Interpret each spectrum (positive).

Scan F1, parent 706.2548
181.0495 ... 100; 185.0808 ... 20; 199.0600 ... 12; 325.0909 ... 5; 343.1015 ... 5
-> Ion C30H44NO18+, likely [M+NH4]+ of C30H40O18; structure open. (p = 0.99). Eluted at 160 s.
Peak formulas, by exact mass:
343.1015 C15H19O9+
325.0909 C15H17O8+
199.0600 C9H11O5+
185.0808 C9H13O4+
181.0495 C9H9O4+

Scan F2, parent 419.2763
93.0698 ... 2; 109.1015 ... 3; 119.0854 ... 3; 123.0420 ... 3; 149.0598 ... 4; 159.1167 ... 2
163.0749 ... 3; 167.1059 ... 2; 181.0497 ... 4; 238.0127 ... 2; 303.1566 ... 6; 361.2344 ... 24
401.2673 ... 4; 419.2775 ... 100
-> Ion C23H40NaO5+, likely [M+Na]+ of C23H40O5; structure open. (p = 0.92). Eluted at 258 s.
Peak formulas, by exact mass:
419.2775 C23H40NaO5+ (precursor)
401.2673 C23H38NaO4+ (H2O lost)
361.2344 C20H34NaO4+ (C3H6O lost)
303.1566 C16H24NaO4+
181.0497 C9H9O4+
167.1059 C10H15O2+
163.0749 C10H11O2+
159.1167 C12H15+
149.0598 C9H9O2+
123.0420 C5H8NaO2+
119.0854 C9H11+
109.1015 C8H13+
93.0698 C7H9+
Ranked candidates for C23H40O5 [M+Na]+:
CC1CCC2C3(C)COC(C)(C)OC3CCC2(C)C12CCC(CO)(CCO)O2: 34%
CC1(C)OCC(C2(C)CCC3C4(C)CCCC(C)(C)C4C(O)C(O)C3(C)O2)O1: 5%
none of these: 61%

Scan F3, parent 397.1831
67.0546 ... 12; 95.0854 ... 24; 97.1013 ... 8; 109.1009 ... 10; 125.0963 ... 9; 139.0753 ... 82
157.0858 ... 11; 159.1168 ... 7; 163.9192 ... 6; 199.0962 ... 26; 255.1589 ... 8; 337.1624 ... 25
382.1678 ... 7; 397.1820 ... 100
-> Ion C18H30NaO8+, likely [M+Na]+ of C18H30O8; structure open. (p = 0.93). Eluted at 273 s.
Peak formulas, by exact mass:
397.1820 C18H30NaO8+ (precursor)
337.1624 C16H26NaO6+ (C2H4O2 lost)
255.1589 C14H23O4+
199.0962 C10H15O4+
159.1168 C12H15+
157.0858 C8H13O3+
139.0753 C8H11O2+
125.0963 C8H13O+
109.1009 C8H13+
97.1013 C7H13+
95.0854 C7H11+
67.0546 C5H7+

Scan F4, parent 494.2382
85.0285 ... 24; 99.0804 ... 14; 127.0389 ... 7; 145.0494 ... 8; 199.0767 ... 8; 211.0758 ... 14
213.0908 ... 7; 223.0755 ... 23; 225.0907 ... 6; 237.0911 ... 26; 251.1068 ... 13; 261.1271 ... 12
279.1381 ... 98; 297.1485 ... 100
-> Ion C25H36NO9+, likely [M+NH4]+ of C25H32O9; structure open. (p = 0.96). Eluted at 168 s.
Peak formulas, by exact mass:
297.1485 C19H21O3+
261.1271 C19H17O+
251.1068 C17H15O2+
237.0911 C16H13O2+
225.0907 C15H13O2+
223.0755 C15H11O2+
213.0908 C14H13O2+
211.0758 C14H11O2+
145.0494 C6H9O4+
127.0389 C6H7O3+
99.0804 C6H11O+
85.0285 C4H5O2+

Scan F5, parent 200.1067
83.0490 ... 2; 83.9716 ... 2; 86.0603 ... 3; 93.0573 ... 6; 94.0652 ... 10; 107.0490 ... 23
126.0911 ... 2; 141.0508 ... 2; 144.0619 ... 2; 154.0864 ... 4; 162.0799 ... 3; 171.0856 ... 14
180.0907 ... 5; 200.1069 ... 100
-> Ion C13H14NO+, likely [M+H]+ of C13H13NO; structure open. (p = 0.97). Eluted at 46 s.
Peak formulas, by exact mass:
200.1069 C13H14NO+ (precursor)
107.0490 C7H7O+ (C6H7N lost)
94.0652 C6H8N+
93.0573 C6H7N+•
86.0603 C4H8NO+
83.0490 C5H7O+

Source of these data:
Sample origin: Homo sapiens
Instrument: Q Exactive
Preparation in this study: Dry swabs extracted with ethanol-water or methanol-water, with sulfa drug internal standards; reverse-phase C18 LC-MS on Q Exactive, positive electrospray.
Material: nasal cavity swab
Treatment: bacteriophage therapy with antibiotics
Time: day 1
Clinical group: Staphylococcus aureus device infection
Extract: ethanol-water (1:1)
Method: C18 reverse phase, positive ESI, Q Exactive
Study: Bacteriophage
